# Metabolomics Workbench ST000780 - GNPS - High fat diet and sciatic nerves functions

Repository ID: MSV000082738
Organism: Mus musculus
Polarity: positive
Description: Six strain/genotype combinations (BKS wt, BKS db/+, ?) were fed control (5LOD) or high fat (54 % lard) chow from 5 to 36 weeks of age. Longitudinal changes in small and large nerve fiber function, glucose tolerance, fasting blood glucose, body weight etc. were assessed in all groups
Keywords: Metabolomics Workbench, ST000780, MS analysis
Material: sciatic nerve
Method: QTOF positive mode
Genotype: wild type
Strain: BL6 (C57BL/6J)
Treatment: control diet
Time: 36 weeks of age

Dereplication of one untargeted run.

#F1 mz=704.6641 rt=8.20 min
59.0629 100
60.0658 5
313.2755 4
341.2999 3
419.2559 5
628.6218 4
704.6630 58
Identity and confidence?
Not annotated.

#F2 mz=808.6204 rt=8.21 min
307.3001 2
389.3051 3 C25H41O3+
392.2923 22 C20H43NO4P+
417.3363 54 C27H45O3+
540.3434 5 C29H51NO6P+
667.6006 18 C45H79O3+
790.6161 3 C47H85NO6P+ (H2O lost)
808.6192 100 C47H87NO7P+ (precursor)
What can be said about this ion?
C47H87NO7P+; most likely C47H86NO7P as [M+H]+. No structure assigned. Likely class: Glycerophospholipids. Confidence 0.99.

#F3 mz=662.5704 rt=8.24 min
203.1797 7 C15H23+
269.2266 11 C20H29+
287.2377 19 C20H31O+
341.3060 100 C21H41O3+
361.2740 19 C23H37O3+
627.5344 27 C41H71O4+ (H2O + NH3 lost)
645.5447 33 C41H73O5+ (NH3 lost)
662.5703 55 C41H76NO5+ (precursor)
What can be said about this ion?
Lipid: DG 18:0_20:4 (C41H72O5, [M+NH4]+). Chain lengths come from the fragments; sn-positions and double-bond positions are open.

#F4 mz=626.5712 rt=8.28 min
313.2735 3
325.2726 9 C20H37O3+
327.2903 46 C20H39O3+
339.2909 49 C21H39O3+
341.3050 8 C21H41O3+
591.5351 100 C38H71O4+ (H2O + NH3 lost)
609.5430 9 C38H73O5+ (NH3 lost)
626.5687 42 C38H76NO5+ (precursor)
What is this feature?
diacylglycerol; DG 17:0_18:1; C38H72O5; [M+NH4]+.

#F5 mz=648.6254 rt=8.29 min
252.2693 7 C17H34N+
264.2692 33 C18H34N+
282.2799 5 C18H36NO+
384.3835 2 C24H50NO2+
618.6183 11 C41H80NO2+ (CH2O lost)
630.6165 31 C42H80NO2+ (H2O lost)
648.6281 100 C42H82NO3+ (precursor)
Which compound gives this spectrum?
ceramide; Cer 18:1;O2/24:1; C42H81NO3; [M+H]+. Double-bond positions are not determined.

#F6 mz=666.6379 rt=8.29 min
252.2695 6 C17H34N+
264.2690 29 C18H34N+
282.2786 4 C18H36NO+
341.3063 6 C21H41O3+
342.3094 12
343.3112 6
363.2899 4 C23H39O3+
364.2943 8
365.2972 7
618.6183 8 C41H80NO2+ (CH4O2 lost)
630.6162 28 C42H80NO2+ (2 H2O lost)
631.5547 20
648.6292 100 C42H82NO3+ (H2O lost)
649.5694 15
Which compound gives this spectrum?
[M+H]+ of Cer 42:1;O3, C42H83NO4. Confidence 0.95.

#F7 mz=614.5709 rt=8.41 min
264.2684 3
313.2739 38 C19H37O3+
341.3049 41 C21H41O3+
579.5323 100 C37H71O4+ (H2O + NH3 lost)
597.5427 4 C37H73O5+ (NH3 lost)
614.5720 16 C37H76NO5+ (precursor)
Best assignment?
Fragments are those of a diacylglycerol. Mass fits DG 16:0_18:0, C37H72O5, as [M+NH4]+.

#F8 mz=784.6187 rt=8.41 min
339.2889 2 C21H39O3+
390.2762 20 C20H41NO4P+
392.2923 4 C20H43NO4P+
393.3351 11 C25H45O3+
395.3513 45 C25H47O3+
518.3598 4 C27H53NO6P+
643.6001 19 C43H79O3+
766.6163 3 C45H85NO6P+ (H2O lost)
784.6188 100 C45H87NO7P+ (precursor)
What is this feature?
C45H87NO7P+; most likely C45H86NO7P as [M+H]+. No structure assigned. Likely class: Glycerophospholipids. Confidence 0.99.

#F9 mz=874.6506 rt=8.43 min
184.0728 6
689.6414 100
816.6463 46 C46H91NO8P+ (C2H2O2 lost)
874.6514 72 C48H93NO10P+ (precursor)
Best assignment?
Fragments are those of a phosphatidylserine. Mass fits PS 42:1, C48H92NO10P, as [M+H]+. Sum composition; the individual chains are not resolved.

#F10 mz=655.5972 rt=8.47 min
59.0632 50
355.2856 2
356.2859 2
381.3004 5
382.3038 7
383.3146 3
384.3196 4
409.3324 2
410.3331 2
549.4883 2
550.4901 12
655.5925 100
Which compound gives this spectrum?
Unknown.

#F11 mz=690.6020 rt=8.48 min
203.1796 4 C15H23+
217.1951 4 C16H25+
297.2570 12 C22H33+
315.2681 28 C22H35O+
341.3053 93 C21H41O3+
389.3054 70 C25H41O3+
655.5648 50 C43H75O4+ (H2O + NH3 lost)
673.5755 99 C43H77O5+ (NH3 lost)
690.6016 100 C43H80NO5+ (precursor)
Annotation?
DG 18:0_22:4, C43H76O5, [M+NH4]+; diacylglycerol by its class-specific fragments. Double-bond positions are not determined.

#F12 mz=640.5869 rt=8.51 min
339.2883 81 C21H39O3+
341.3040 78 C21H41O3+
605.5457 100
623.5585 11 C39H75O5+ (NH3 lost)
640.5830 18 C39H78NO5+ (precursor)
What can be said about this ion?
Lipid: DG 18:0_18:1 (C39H74O5, [M+NH4]+). Chain lengths come from the fragments; sn-positions and double-bond positions are open.

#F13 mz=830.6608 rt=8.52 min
184.0737 21 C5H15NO4P+
632.6312 1
633.6374 1 C46H81+
650.6439 12 C42H84NO3+
668.6539 19 C42H86NO4+
687.6255 2
688.6299 3
689.6346 20
795.6871 3
812.6896 1
813.6925 3
827.9960 1
830.6605 100 C47H93NO8P+ (precursor)
Identity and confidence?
Composition C47H93NO8P+; not identified further. Likely class: Glycerophospholipids. Confidence 0.97.

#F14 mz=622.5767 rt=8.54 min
264.2686 27 C18H34N+
266.2845 7 C18H36N+
282.2781 5 C18H36NO+
339.2896 100 C21H39O3+
586.5875 5
604.6003 55
605.5480 3
Best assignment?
Composition C39H76NO4+; not identified further. Likely class: Glycerolipids. Confidence 0.98.

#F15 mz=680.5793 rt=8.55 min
59.0631 2
263.2379 2
381.2979 22
383.3143 18 C23H43O4+
407.3149 25 C25H43O4+
409.3297 28 C25H45O4+
435.3468 2
547.4694 3
575.5009 50 C37H67O4+
581.6038 2
607.3835 2
662.6453 2
663.4489 6
663.5520 2
680.5789 100 C41H78NO6+ (precursor)
Best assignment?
Lipid: TG 38:2 (C41H74O6, [M+NH4]+). Only the total of carbons and double bonds is known.

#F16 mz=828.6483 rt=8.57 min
648.6456 5 C46H82N+
687.6246 100
810.6995 15
828.6461 58 C47H91NO8P+ (precursor)
Annotation?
Lipid: PE 42:2 (C47H90NO8P, [M+H]+). Only the total of carbons and double bonds is known.

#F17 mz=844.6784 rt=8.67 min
86.0981 1
125.0005 2 C2H6O4P+
184.0733 23 C5H15NO4P+
184.9633 2
504.3447 1
580.4307 2
661.6097 1
664.6542 1
682.6652 1
841.9683 6
844.6712 100 C48H95NO8P+ (precursor)
Best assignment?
phosphatidylcholine; PC 40:1; C48H94NO8P; [M+H]+. Sum composition; the individual chains are not resolved.

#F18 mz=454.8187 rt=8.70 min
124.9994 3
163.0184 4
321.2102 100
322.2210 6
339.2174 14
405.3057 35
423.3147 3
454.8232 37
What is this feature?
Not annotated.
